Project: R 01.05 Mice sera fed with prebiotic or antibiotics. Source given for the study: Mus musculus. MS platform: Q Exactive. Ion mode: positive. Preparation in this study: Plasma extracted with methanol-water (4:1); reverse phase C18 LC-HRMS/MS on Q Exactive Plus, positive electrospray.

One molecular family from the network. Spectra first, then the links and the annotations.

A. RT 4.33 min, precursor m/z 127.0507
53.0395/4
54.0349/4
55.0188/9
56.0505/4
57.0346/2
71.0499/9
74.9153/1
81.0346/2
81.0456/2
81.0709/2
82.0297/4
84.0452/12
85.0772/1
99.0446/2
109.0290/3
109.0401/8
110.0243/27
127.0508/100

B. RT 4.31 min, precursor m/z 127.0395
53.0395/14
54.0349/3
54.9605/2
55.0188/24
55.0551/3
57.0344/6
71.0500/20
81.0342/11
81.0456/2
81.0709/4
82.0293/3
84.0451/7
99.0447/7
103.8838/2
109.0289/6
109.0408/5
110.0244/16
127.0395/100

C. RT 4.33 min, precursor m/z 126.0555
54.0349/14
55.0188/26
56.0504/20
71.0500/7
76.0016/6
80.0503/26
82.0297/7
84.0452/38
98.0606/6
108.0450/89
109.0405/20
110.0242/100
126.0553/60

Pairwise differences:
A - C: 0.9952 (+N -CH)
B - C: 0.9839 (+O -HN)

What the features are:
A: C5H6N2O2, [M+H]+: Thymine or an isomer (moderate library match). c1(C)cnc(O)nc1O
C: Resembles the [M+H]+ spectrum of Thymine (Cc1cnc(O)nc1O, m/z 127.0502); the precursor differs by +CH -N. Likely C6H7NO2, observed as [M+H]+. The scaffold is a hypothesis.
B: Composition C6H7O3+; not identified further. Likely class: Pyrans.
